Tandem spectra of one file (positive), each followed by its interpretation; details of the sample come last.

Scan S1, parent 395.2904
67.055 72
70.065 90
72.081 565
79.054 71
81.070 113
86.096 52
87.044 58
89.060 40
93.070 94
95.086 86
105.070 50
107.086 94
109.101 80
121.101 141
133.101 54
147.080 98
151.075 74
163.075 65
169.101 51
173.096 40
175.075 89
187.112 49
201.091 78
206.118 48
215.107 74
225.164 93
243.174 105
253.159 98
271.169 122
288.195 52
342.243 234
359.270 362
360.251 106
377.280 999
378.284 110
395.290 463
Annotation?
Ion formula C22H39N2O4+; adduct and structure open. It comes off at 210 s.

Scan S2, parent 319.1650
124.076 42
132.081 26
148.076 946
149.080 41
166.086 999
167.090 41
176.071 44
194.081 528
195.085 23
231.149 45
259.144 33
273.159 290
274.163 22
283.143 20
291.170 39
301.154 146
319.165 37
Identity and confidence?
Ion formula C17H23N2O4+; adduct and structure open. It comes off at 211 s.

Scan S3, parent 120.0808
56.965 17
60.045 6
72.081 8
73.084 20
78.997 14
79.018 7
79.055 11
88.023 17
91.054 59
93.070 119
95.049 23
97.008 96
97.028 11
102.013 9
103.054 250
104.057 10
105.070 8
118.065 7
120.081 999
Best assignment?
Ion formula C8H10N+; adduct and structure open. Possibly formed in the source. It comes off at 214 s.

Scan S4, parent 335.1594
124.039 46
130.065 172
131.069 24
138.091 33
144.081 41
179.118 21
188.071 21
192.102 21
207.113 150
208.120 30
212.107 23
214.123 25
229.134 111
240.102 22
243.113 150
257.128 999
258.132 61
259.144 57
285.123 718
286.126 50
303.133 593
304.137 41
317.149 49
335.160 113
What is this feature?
Ion C17H23N2O5+, likely [M+H]+ of C17H22N2O5; structure open. It comes off at 215 s.

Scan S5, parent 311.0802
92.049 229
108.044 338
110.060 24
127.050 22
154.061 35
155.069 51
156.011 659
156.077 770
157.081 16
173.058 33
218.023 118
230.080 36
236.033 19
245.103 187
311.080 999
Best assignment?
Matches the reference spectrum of Sulfadimethoxine. Formula C12H14N4O4S, ion [M+H]+, structure COc1cc(NS(=O)(=O)c2ccc(N)cc2)nc(OC)n1. Ambiguous: Sulfadoxine (COc1ncnc(NS(=O)(=O)c2ccc(N)cc2)c1OC) fits too. Belongs to Benzene and substituted derivatives. It comes off at 217 s.

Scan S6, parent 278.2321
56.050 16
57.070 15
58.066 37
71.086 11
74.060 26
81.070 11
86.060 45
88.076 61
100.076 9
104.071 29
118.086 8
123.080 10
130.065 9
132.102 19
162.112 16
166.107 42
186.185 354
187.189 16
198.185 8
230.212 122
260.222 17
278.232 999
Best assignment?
Ion C14H32NO4+, likely [M+H]+ of C14H31NO4; structure open. Class: Organonitrogen compounds. It comes off at 223 s.
Candidates for C14H31NO4 [M+H]+, with the chance of each: CCCCCCCC[N+]([O-])(CCO)CCOCCO (in silico) 18% | 3-[2,3-dihydroxypropyl(octyl)amino]propane-1,2-diol, CCCCCCCCN(CC(O)CO)CC(O)CO 4% | other 78%

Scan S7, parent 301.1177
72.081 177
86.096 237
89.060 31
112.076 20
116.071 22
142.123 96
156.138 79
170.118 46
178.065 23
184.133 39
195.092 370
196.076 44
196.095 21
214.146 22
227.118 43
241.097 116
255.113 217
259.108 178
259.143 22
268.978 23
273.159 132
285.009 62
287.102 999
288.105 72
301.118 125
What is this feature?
Ion C16H17N2O4+, likely [M+H]+ of C16H16N2O4; structure open. It comes off at 225 s.
Candidates for C16H16N2O4 [M+H]+, with the chance of each: COC(=O)c1ccc(NC(Cc2ccccc2)C(=O)O)cn1 (in silico) 16% | other 84%

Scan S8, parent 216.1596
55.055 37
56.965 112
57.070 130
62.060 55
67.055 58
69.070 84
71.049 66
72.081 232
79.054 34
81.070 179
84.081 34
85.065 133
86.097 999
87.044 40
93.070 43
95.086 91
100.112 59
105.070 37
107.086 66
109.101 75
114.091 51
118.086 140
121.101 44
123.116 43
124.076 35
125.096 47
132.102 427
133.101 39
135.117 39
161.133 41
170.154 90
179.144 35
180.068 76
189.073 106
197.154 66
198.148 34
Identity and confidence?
Peaks explained: 132.102 C6H14NO2+, 86.097 C5H12N+, 81.070 C6H9+, 72.081 C4H10N+. Ion formula C11H22NO3+; adduct and structure open. It comes off at 230 s.

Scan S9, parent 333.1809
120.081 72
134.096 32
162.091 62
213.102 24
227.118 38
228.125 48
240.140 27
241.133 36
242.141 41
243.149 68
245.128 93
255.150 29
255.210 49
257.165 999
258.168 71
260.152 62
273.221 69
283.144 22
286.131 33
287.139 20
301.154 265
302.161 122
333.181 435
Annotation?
Peaks explained: 301.154 C17H21N2O3+, 257.165 C16H21N2O+, 245.128 C14H17N2O2+. Ion C18H25N2O4+, likely [M+H]+ of C18H24N2O4; structure open. It comes off at 233 s.

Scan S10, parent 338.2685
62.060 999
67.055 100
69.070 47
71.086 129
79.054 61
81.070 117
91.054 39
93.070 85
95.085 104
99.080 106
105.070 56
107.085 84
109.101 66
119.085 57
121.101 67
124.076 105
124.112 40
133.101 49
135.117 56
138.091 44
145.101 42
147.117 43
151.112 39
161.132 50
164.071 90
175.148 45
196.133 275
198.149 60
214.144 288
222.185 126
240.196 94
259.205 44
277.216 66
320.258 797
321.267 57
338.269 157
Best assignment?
Ion formula C20H36NO3+; adduct and structure open. It comes off at 236 s.

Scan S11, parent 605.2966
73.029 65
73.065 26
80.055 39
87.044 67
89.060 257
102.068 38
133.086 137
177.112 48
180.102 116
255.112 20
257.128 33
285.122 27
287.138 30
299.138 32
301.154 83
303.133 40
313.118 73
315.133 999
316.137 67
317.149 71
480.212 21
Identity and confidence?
Ion formula C33H41N4O7+; adduct and structure open. Class: Tetrapyrroles and derivatives. It comes off at 241 s.

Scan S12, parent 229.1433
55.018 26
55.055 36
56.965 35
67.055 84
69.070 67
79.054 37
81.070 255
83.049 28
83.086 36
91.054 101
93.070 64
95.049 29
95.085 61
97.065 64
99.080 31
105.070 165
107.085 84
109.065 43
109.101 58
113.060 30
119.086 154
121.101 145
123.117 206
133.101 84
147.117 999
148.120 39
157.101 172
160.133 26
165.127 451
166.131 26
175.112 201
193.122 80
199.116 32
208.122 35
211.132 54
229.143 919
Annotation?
Assigned ions: 165.127 C11H17O+, 147.117 C11H15+. Lipid FA 12:2;O2 (C12H20O4, [M+H]+), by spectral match. Belongs to fatty acid. It comes off at 242 s.

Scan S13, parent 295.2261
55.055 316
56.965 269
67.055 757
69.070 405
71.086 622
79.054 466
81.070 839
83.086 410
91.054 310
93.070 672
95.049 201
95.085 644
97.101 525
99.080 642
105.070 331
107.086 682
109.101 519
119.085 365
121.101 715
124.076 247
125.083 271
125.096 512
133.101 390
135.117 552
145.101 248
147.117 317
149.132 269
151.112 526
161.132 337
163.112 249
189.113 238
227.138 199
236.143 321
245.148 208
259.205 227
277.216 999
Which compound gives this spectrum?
Ion C18H31O3+, likely [M+H]+ of C18H30O3; structure open. It comes off at 245 s.

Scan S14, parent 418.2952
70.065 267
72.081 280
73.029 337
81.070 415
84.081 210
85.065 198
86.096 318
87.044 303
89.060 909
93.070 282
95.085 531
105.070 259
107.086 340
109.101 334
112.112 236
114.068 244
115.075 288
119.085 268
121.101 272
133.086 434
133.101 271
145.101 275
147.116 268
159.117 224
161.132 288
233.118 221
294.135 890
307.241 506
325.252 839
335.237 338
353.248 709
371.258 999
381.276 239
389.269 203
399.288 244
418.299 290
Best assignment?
Ion formula C25H40NO4+; adduct and structure open. It comes off at 245 s.

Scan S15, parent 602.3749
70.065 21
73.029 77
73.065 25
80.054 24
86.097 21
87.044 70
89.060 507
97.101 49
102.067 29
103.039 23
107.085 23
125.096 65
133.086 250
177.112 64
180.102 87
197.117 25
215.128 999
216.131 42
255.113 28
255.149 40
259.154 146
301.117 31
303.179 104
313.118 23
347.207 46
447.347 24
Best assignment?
Fragment formulas: 259.154 C13H23O5+, 215.128 C11H19O4+, 133.086 C6H13O3+, 89.060 C4H9O2+. Ion C27H56NO13+, likely [M+NH4]+ of C27H52O13; structure open. It comes off at 247 s.
Candidates for C27H52O13 [M+NH4]+, with the chance of each: O=C(O)CCCCCCCC(=O)OCCOCCOCCOCCOCCOCCOCCOCCOCCO (in silico) 15% | O=C(CCCCCCCC(=O)OCCOCCOCCOCCOCCO)OCCOCCOCCOCCO (in silico) 7% | other 78%

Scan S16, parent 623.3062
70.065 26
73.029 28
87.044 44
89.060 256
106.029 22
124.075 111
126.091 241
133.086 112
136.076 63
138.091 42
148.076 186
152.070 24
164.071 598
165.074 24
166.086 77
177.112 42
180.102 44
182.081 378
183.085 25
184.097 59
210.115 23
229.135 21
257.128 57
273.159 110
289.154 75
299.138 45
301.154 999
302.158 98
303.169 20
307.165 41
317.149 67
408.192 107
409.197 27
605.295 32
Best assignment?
Ion C33H43N4O8+, likely [M+H]+ of C33H42N4O8; structure open. It comes off at 248 s.

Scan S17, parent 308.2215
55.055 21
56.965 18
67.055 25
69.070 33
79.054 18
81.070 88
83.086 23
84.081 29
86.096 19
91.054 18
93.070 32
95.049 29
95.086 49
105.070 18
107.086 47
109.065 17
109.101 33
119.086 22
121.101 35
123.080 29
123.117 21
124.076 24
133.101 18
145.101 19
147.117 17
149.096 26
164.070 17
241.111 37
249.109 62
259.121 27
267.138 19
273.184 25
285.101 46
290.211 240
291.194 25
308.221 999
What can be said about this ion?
Ion formula C18H30NO3+; adduct and structure open. It comes off at 249 s.

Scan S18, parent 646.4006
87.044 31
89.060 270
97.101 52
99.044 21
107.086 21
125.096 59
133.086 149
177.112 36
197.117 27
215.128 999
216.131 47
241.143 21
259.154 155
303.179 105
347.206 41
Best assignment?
Fragment formulas: 303.179 C15H27O6+, 259.154 C13H23O5+, 215.128 C11H19O4+, 133.086 C6H13O3+, 125.096 C8H13O+, 89.060 C4H9O2+. Ion C29H60NO14+, likely [M+NH4]+ of C29H56O14; structure open. It comes off at 249 s.
Candidates for C29H56O14 [M+NH4]+, with the chance of each: O=C(O)CCCCCCCC(=O)OCCOCCOCCOCCOCCOCCOCCOCCOCCOCCO (in silico) 16% | other 84%

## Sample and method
Source: Homo sapiens
MS platform: Q Exactive
Study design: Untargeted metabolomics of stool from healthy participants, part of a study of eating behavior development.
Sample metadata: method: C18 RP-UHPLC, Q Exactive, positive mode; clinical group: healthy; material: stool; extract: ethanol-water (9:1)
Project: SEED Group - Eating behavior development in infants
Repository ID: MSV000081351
